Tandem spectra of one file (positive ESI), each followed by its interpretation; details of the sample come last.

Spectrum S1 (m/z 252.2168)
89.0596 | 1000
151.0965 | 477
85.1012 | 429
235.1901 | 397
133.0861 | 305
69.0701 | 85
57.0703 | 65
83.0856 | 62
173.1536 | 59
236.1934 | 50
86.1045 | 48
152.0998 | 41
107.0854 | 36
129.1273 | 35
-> C12H30NO4+; most likely C12H26O4 as [M+NH4]+. No structure assigned. Eluted at 237 s.
Peak assignments: 235.1901 C12H27O4+; 173.1536 C10H21O2+; 151.0965 C6H15O4+; 133.0861 C6H13O3+; 89.0596 C4H9O2+; 85.1012 C6H13+; 83.0856 C6H11+; 69.0701 C5H9+; 57.0703 C4H9+
Ranked candidates for C12H26O4 [M+NH4]+: 2-[2-(2-hexoxyethoxy)ethoxy]ethanol, CCCCCCOCCOCCOCCO, p=0.30; 2-[2-[2-(4-methylpentoxy)ethoxy]ethoxy]ethanol, CC(C)CCCOCCOCCOCCO, p=0.16; none of these, p=0.54

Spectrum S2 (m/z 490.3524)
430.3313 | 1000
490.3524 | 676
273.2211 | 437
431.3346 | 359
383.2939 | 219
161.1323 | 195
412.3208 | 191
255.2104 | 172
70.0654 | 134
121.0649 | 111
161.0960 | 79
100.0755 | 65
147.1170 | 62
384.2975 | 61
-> C29H48NO5+; most likely C29H47NO5 as [M+H]+. No structure assigned. Class: Steroids and steroid derivatives. Eluted at 227 s.
Peak assignments: 490.3524 precursor; 430.3313 C27H44NO3+; 412.3208 C27H42NO2+; 383.2939 C26H39O2+; 273.2211 C19H29O+; 255.2104 C19H27+; 161.1323 C12H17+; 161.0960 C11H13O+; 147.1170 C11H15+; 121.0649 C8H9O+; 100.0755 C5H10NO+; 70.0654 C4H8N+
Ranked candidates for C29H47NO5 [M+H]+: CC(=O)OC1CC(CO)CNC12OC1CC3C4CCC5CC(O)CCC5(C)C4CCC3(C)C1C2C (in silico), p=0.15; CC(=O)OC1CCC2(C)C(CCC3C2CCC2(C)C3CC3OC4(NCC(CO)CC4O)C(C)C32)C1 (in silico), p=0.03; none of these, p=0.82

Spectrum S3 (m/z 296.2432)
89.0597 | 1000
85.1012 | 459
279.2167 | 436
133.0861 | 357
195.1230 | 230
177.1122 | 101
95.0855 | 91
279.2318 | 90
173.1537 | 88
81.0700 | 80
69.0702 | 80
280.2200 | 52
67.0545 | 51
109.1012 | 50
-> C14H34NO5+; most likely C14H30O5 as [M+NH4]+. No structure assigned. Eluted at 240 s.
Peak assignments: 279.2167 C14H31O5+; 195.1230 C8H19O5+; 133.0861 C6H13O3+; 109.1012 C8H13+; 95.0855 C7H11+; 89.0597 C4H9O2+; 85.1012 C6H13+; 81.0700 C6H9+; 69.0702 C5H9+; 67.0545 C5H7+
Ranked candidates for C14H30O5 [M+NH4]+: 2-[2-[2-[2-(4-methylpentoxy)ethoxy]ethoxy]ethoxy]ethanol, CC(C)CCCOCCOCCOCCOCCO, p=0.12; 2-[2-[2-[2-(3-methylpentoxy)ethoxy]ethoxy]ethoxy]ethanol, CCC(C)CCOCCOCCOCCOCCO, p=0.05; 2-[2-[2-(2-hexoxyethoxy)ethoxy]ethoxy]ethanol, CCCCCCOCCOCCOCCOCCO (in silico), p=0.04; none of these, p=0.79

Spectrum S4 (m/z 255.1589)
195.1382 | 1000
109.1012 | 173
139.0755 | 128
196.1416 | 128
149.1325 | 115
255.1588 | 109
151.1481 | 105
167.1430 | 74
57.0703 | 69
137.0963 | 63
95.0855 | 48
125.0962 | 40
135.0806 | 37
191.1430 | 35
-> Composition C14H23O4+; not identified further. Eluted at 253 s.
Peak assignments: 255.1588 precursor; 195.1382 C12H19O2+; 167.1430 C11H19O+; 151.1481 C11H19+; 149.1325 C11H17+; 139.0755 C8H11O2+; 137.0963 C9H13O+; 109.1012 C8H13+; 95.0855 C7H11+; 57.0703 C4H9+

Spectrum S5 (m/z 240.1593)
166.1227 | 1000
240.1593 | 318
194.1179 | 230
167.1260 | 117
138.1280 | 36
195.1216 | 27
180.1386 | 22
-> C13H22NO3+; most likely C13H21NO3 as [M+H]+. No structure assigned. Class: Carboxylic acids and derivatives. Eluted at 242 s.
Peak assignments: 240.1593 precursor; 194.1179 C11H16NO2+; 166.1227 C10H16NO+
Ranked candidates for C13H21NO3 [M+H]+: ethyl 2-(3-oxo-2-azaspiro[4.5]decan-2-yl)acetate, CCOC(=O)CN1CC2(CCCCC2)CC1=O, p=0.11; none of these, p=0.89

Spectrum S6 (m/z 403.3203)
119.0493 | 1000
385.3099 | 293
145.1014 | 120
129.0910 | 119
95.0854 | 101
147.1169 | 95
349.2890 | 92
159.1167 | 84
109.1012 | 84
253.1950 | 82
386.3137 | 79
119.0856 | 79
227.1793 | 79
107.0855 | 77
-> Composition C26H43O3+; not identified further. Eluted at 249 s.
Peak assignments: 385.3099 C26H41O2+; 349.2890 C26H37+; 227.1793 C17H23+; 159.1167 C12H15+; 147.1169 C11H15+; 145.1014 C11H13+; 129.0910 C7H13O2+; 119.0856 C9H11+; 119.0493 C8H7O+; 109.1012 C8H13+; 107.0855 C8H11+; 95.0854 C7H11+

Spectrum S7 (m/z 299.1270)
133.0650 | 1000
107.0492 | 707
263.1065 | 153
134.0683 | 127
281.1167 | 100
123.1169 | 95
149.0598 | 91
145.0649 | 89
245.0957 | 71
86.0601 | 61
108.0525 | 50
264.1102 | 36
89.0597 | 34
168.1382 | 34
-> [M+H]+, C18H18O4, O=C1OCC(Cc2cccc(O)c2)C1Cc1cccc(O)c1, Enterolactone [level 2]. Eluted at 230 s.
Peak assignments: 281.1167 C18H17O3+; 263.1065 C18H15O2+; 245.0957 C18H13O+; 149.0598 C9H9O2+; 145.0649 C10H9O+; 133.0650 C9H9O+; 107.0492 C7H7O+

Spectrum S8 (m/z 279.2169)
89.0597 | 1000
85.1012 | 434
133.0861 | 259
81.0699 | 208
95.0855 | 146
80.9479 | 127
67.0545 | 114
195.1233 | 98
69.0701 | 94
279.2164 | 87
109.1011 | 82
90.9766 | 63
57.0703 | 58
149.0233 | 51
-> Composition C14H31O5+; not identified further. Class: Organooxygen compounds. May be an in-source fragment of S3. Eluted at 240 s.
Peak assignments: 279.2164 precursor; 195.1233 C8H19O5+; 133.0861 C6H13O3+; 109.1011 C8H13+; 95.0855 C7H11+; 89.0597 C4H9O2+; 85.1012 C6H13+; 81.0699 C6H9+; 69.0701 C5H9+; 67.0545 C5H7+; 57.0703 C4H9+

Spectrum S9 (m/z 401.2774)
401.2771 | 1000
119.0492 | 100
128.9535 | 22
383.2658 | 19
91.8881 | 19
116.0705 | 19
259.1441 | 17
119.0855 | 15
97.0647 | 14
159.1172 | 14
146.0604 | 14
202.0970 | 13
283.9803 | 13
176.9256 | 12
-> Composition C22H38N2NaO3+; not identified further. Another ion of the same compound would help confirm this. Eluted at 234 s.
Peak assignments: 401.2771 precursor; 202.0970 C11H15NaO2+•; 159.1172 C12H15+; 146.0604 C9H8NO+; 119.0855 C9H11+; 119.0492 C8H7O+; 116.0705 C5H10NO2+; 97.0647 C6H9O+

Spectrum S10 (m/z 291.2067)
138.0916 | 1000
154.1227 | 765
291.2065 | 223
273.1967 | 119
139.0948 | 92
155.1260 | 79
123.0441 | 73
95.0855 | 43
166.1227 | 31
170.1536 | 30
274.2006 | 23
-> Level 4: C17H26N2O2 | [M+H]+. Eluted at 265 s.
Peak assignments: 291.2065 precursor; 273.1967 C17H25N2O+; 154.1227 C9H16NO+; 138.0916 C8H12NO+; 123.0441 C7H7O2+; 95.0855 C7H11+

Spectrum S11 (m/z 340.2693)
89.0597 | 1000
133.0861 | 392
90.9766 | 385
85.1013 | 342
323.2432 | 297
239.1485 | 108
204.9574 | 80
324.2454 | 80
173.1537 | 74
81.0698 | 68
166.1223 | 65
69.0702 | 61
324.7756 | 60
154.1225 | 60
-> C16H38NO6+; most likely C16H34O6 as [M+NH4]+. No structure assigned. Eluted at 243 s.
Peak assignments: 323.2432 C16H35O6+; 239.1485 C10H23O6+; 173.1537 C10H21O2+; 166.1223 C10H16NO+; 154.1225 C9H16NO+; 133.0861 C6H13O3+; 89.0597 C4H9O2+; 85.1013 C6H13+; 81.0698 C6H9+; 69.0702 C5H9+
Ranked candidates for C16H34O6 [M+NH4]+: 2-[2-[2-[2-(2-hexoxyethoxy)ethoxy]ethoxy]ethoxy]ethanol, CCCCCCOCCOCCOCCOCCOCCO, p=0.30; CC(C)CCCOCCOCCOCCOCCOCCO, p=0.12; CCC(C)CCOCCOCCOCCOCCOCCO, p=0.11; none of these, p=0.47

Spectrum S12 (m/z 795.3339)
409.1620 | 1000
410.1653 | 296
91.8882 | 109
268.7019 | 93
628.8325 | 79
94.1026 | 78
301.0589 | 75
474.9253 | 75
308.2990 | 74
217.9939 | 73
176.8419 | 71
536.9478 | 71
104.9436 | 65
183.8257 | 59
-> C44H52NaO12+; most likely C22H26O6 as [2M+Na]+. No structure assigned. Another ion of the same compound would help confirm this. Eluted at 269 s.
Peak assignments: 409.1620 C22H26NaO6+

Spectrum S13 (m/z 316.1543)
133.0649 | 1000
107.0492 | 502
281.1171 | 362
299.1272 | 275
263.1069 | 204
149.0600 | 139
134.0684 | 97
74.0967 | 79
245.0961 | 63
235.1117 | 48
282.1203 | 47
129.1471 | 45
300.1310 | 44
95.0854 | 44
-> Composition C18H22NO4+; not identified further. Eluted at 231 s.
Peak assignments: 299.1272 C18H19O4+; 281.1171 C18H17O3+; 263.1069 C18H15O2+; 245.0961 C18H13O+; 235.1117 C17H15O+; 149.0600 C9H9O2+; 133.0649 C9H9O+; 107.0492 C7H7O+; 95.0854 C7H11+

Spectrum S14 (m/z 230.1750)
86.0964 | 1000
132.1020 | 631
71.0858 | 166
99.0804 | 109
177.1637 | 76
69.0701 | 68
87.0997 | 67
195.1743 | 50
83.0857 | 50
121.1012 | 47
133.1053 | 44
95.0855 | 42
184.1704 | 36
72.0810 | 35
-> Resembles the [M+H]+ spectrum of Leu-C9:0 (CCCCCCCCC(=O)NC(CC(C)C)C(=O)O, m/z 272.2220); the precursor differs by -C3H6. 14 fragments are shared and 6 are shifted. Ion C12H24NO3+, neutral C12H23NO3. Most simply C3H6 fewer (shorter chain), position undetermined. The link is tentative. Eluted at 236 s.
Peak assignments: 184.1704 C11H22NO+; 132.1020 C6H14NO2+; 121.1012 C9H13+; 99.0804 C6H11O+; 95.0855 C7H11+; 86.0964 C5H12N+; 83.0857 C6H11+; 69.0701 C5H9+

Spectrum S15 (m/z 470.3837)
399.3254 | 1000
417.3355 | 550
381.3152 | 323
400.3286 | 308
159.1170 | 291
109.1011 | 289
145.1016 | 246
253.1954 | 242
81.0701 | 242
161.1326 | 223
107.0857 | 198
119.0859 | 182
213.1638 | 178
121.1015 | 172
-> C27H52NO5+; most likely C27H48O5 as [M+NH4]+. No structure assigned. Class: Steroids and steroid derivatives. Eluted at 258 s.
Peak assignments: 417.3355 C27H45O3+; 399.3254 C27H43O2+; 381.3152 C27H41O+; 253.1954 C19H25+; 213.1638 C16H21+; 161.1326 C12H17+; 159.1170 C12H15+; 145.1016 C11H13+; 121.1015 C9H13+; 119.0859 C9H11+; 109.1011 C8H13+; 107.0857 C8H11+; 81.0701 C6H9+
Ranked candidates for C27H48O5 [M+NH4]+: 5beta-Bufol, CC(CCCC(C)(O)CO)C1CCC2C3C(O)CC4CC(O)CCC4(C)C3CC(O)C12C, p=0.14; 5b-Cholestane-3a,7a,12a,24,25-pentol, CC(CCC(O)C(C)(C)O)C1CCC2C3C(O)CC4CC(O)CCC4(C)C3CC(O)C12C, p=0.08; 5b-Cholestane-3a,7a,12a,23R,25-pentol, CC(CC(O)CC(C)(C)O)C1CCC2C3C(O)CC4CC(O)CCC4(C)C3CC(O)C12C, p=0.05; 5beta-cholestane-3alpha,7alpha,12alpha,24,26-pentol, CC(CO)C(O)CCC(C)C1CCC2C3C(O)CC4CC(O)CCC4(C)C3CC(O)C12C, p=0.04; none of these, p=0.69

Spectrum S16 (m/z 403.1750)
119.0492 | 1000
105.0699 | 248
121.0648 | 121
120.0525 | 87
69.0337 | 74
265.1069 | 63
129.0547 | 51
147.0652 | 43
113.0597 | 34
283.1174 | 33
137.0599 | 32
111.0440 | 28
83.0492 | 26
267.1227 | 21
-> C22H27O7+; most likely C22H26O7 as [M+H]+. No structure assigned. Class: Benzene and substituted derivatives. Eluted at 257 s.
Peak assignments: 265.1069 C14H17O5+; 147.0652 C6H11O4+; 129.0547 C6H9O3+; 121.0648 C8H9O+; 119.0492 C8H7O+; 105.0699 C8H9+; 69.0337 C4H5O+
Ranked candidates for C22H26O7 [M+H]+: Cc1ccc(C2OC3COC(c4ccc(CO)cc4)OC3C(C(O)CO)O2)cc1 (in silico), p=0.06; Cc1ccc(C2OCC3OC(c4ccc(CO)cc4)OC(C(O)CO)C3O2)cc1 (in silico), p=0.04; Cc1ccc(C(=O)OCC(O)C(O)C(O)C2COC(c3ccc(C)cc3)O2)cc1 (in silico), p=0.04; none of these, p=0.86

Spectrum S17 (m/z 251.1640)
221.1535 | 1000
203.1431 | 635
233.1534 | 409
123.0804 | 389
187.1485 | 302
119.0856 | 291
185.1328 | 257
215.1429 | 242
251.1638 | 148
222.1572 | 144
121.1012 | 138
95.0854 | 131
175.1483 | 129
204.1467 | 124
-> C15H23O3+; most likely C15H22O3 as [M+H]+. No structure assigned. Eluted at 265 s.
Peak assignments: 251.1638 precursor; 233.1534 C15H21O2+; 221.1535 C14H21O2+; 215.1429 C15H19O+; 203.1431 C14H19O+; 187.1485 C14H19+; 185.1328 C14H17+; 175.1483 C13H19+; 123.0804 C8H11O+; 121.1012 C9H13+; 119.0856 C9H11+; 95.0854 C7H11+

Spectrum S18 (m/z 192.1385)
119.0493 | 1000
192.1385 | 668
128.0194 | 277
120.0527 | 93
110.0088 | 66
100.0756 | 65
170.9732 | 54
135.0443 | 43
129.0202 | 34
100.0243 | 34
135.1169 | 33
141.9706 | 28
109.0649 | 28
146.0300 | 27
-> Composition C12H18NO+; not identified further. Eluted at 239 s.
Peak assignments: 192.1385 precursor; 119.0493 C8H7O+; 100.0756 C5H10NO+

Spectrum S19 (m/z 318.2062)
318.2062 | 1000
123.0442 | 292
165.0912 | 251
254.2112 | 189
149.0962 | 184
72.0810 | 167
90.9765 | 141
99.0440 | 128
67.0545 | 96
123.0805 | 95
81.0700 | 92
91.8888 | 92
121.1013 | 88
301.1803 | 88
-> Composition C19H28NO3+; not identified further. Eluted at 263 s.
Peak assignments: 318.2062 precursor; 301.1803 C19H25O3+; 165.0912 C10H13O2+; 149.0962 C10H13O+; 123.0805 C8H11O+; 123.0442 C7H7O2+; 121.1013 C9H13+; 99.0440 C5H7O2+; 81.0700 C6H9+; 72.0810 C4H10N+; 67.0545 C5H7+

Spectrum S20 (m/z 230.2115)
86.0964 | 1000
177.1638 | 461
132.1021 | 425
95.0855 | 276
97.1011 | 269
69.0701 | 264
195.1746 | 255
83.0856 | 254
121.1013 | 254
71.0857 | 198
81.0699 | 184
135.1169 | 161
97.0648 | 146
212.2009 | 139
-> Composition C13H28NO2+; not identified further. Eluted at 234 s.
Peak assignments: 212.2009 C13H26NO+; 195.1746 C13H23O+; 177.1638 C13H21+; 135.1169 C10H15+; 132.1021 C6H14NO2+; 121.1013 C9H13+; 97.1011 C7H13+; 97.0648 C6H9O+; 95.0855 C7H11+; 86.0964 C5H12N+; 83.0856 C6H11+; 81.0699 C6H9+; 71.0857 C5H11+; 69.0701 C5H9+

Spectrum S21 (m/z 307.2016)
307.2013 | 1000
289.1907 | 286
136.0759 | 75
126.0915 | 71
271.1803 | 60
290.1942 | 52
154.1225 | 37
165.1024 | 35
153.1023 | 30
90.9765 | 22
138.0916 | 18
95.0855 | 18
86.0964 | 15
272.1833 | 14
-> C17H27N2O3+; most likely C17H26N2O3 as [M+H]+. No structure assigned. Eluted at 238 s.
Peak assignments: 307.2013 precursor; 289.1907 C17H25N2O2+; 271.1803 C17H23N2O+; 165.1024 C9H13N2O+; 154.1225 C9H16NO+; 153.1023 C8H13N2O+; 138.0916 C8H12NO+; 136.0759 C8H10NO+; 126.0915 C7H12NO+; 95.0855 C7H11+; 86.0964 C5H12N+

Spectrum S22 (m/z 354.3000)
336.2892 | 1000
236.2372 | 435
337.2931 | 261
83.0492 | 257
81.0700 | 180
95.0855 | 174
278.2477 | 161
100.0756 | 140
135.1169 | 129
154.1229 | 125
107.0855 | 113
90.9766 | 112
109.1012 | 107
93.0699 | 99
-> C21H40NO3+; most likely C21H39NO3 as [M+H]+. No structure assigned. Eluted at 259 s.
Peak assignments: 336.2892 C21H38NO2+; 278.2477 C18H32NO+; 236.2372 C16H30N+; 154.1229 C9H16NO+; 135.1169 C10H15+; 109.1012 C8H13+; 107.0855 C8H11+; 100.0756 C5H10NO+; 95.0855 C7H11+; 93.0699 C7H9+; 83.0492 C5H7O+; 81.0700 C6H9+

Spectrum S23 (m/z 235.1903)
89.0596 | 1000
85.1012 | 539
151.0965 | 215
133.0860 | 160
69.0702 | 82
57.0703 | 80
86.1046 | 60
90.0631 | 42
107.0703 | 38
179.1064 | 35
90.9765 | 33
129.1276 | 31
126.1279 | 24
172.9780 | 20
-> Composition C12H27O4+; not identified further. Class: Organooxygen compounds. Eluted at 236 s.
Peak assignments: 151.0965 C6H15O4+; 133.0860 C6H13O3+; 89.0596 C4H9O2+; 85.1012 C6H13+; 69.0702 C5H9+; 57.0703 C4H9+

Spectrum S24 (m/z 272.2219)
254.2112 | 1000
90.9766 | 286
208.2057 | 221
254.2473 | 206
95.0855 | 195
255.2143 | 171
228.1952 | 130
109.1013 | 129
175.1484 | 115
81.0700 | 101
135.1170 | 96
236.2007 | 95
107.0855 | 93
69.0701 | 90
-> C15H30NO3+; most likely C15H29NO3 as [M+H]+. No structure assigned. Eluted at 261 s.
Peak assignments: 254.2112 C15H28NO2+; 236.2007 C15H26NO+; 228.1952 C13H26NO2+; 208.2057 C14H26N+; 175.1484 C13H19+; 135.1170 C10H15+; 109.1013 C8H13+; 107.0855 C8H11+; 95.0855 C7H11+; 81.0700 C6H9+; 69.0701 C5H9+

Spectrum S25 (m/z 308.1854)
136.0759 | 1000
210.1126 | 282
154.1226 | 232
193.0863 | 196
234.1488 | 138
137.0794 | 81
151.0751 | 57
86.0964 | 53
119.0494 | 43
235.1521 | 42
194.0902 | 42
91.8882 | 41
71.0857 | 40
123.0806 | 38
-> C17H26NO4+; most likely C17H25NO4 as [M+H]+. No structure assigned. Eluted at 246 s.
Peak assignments: 234.1488 C14H20NO2+; 210.1126 C11H16NO3+; 193.0863 C11H13O3+; 154.1226 C9H16NO+; 151.0751 C9H11O2+; 136.0759 C8H10NO+; 119.0494 C8H7O+; 86.0964 C5H12N+
Ranked candidates for C17H25NO4 [M+H]+: CCCCCC(=O)NC(Cc1ccc(O)cc1)C(=O)OCC (in silico), p=0.13; Tyr-C8:0, CCCCCCCC(=O)NC(Cc1ccc(O)cc1)C(=O)O, p=0.07; none of these, p=0.80

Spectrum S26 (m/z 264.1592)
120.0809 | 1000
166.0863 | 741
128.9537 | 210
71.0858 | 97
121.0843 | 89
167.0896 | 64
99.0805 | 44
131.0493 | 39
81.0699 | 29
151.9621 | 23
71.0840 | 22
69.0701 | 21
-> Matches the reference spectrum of Phe-C6:0. Formula C15H21NO3, ion [M+H]+, structure CCCCCC(=O)NC(Cc1ccccc1)C(=O)O. Eluted at 243 s.
Peak assignments: 166.0863 C9H12NO2+; 131.0493 C9H7O+; 120.0809 C8H10N+ phenylalanine immonium; 99.0805 C6H11O+; 71.0858 C5H11+

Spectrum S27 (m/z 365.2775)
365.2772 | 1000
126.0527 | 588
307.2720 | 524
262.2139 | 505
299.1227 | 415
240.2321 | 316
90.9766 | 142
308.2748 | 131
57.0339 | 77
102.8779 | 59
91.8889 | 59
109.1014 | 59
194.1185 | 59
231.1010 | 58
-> [M+Na]+ of C19H38N2O3: Lauramidopropyl betaine, CCCCCCCCCCCC(=O)NCCC[N+](C)(C)CC(=O)[O-], or an isomer much like it. Eluted at 254 s.
Peak assignments: 365.2772 precursor; 307.2720 C17H36N2NaO+; 262.2139 C15H29NNaO+; 240.2321 C15H30NO+; 194.1185 C11H16NO2+; 126.0527 C4H9NNaO2+; 109.1014 C8H13+; 57.0339 C3H5O+
Ranked candidates for C19H38N2O3 [M+Na]+: Lauramidopropyl betaine, CCCCCCCCCCCC(=O)NCCC[N+](C)(C)CC(=O)[O-], p=0.91; none of these, p=0.09

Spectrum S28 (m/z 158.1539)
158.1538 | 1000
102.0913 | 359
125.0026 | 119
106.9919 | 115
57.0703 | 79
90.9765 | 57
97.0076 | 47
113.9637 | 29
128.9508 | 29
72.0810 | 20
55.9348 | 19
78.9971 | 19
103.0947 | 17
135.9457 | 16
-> Composition C9H20NO+; not identified further. Eluted at 245 s.
Peak assignments: 158.1538 precursor; 102.0913 C5H12NO+; 72.0810 C4H10N+; 57.0703 C4H9+

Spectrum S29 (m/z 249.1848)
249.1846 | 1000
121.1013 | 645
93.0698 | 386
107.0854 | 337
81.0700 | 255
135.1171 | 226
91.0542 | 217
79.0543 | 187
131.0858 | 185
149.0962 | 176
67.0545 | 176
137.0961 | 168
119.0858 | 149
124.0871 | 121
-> Composition C16H25O2+; not identified further. Eluted at 235 s.
Peak assignments: 249.1846 precursor; 149.0962 C10H13O+; 137.0961 C9H13O+; 135.1171 C10H15+; 131.0858 C10H11+; 121.1013 C9H13+; 119.0858 C9H11+; 107.0854 C8H11+; 93.0698 C7H9+; 91.0542 C7H7+; 81.0700 C6H9+; 79.0543 C6H7+; 67.0545 C5H7+

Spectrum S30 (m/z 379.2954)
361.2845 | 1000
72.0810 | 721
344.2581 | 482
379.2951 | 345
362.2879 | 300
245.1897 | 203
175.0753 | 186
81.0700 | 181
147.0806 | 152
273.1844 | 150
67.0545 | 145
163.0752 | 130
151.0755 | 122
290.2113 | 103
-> C22H39N2O3+; most likely C22H38N2O3 as [M+H]+. No structure assigned. Eluted at 235 s.
Peak assignments: 379.2951 precursor; 361.2845 C22H37N2O2+; 344.2581 C22H34NO2+; 290.2113 C18H28NO2+; 245.1897 C17H25O+; 175.0753 C11H11O2+; 163.0752 C10H11O2+; 151.0755 C9H11O2+; 147.0806 C10H11O+; 81.0700 C6H9+; 72.0810 C4H10N+; 67.0545 C5H7+

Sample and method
Organism: Homo sapiens
Acquired on: Q Exactive
Study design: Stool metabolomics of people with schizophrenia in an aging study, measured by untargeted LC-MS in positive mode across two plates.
Material: stool
Method: positive mode, Q Exactive
Clinical group: schizophrenia
Data set: Schizophrenia and aging study
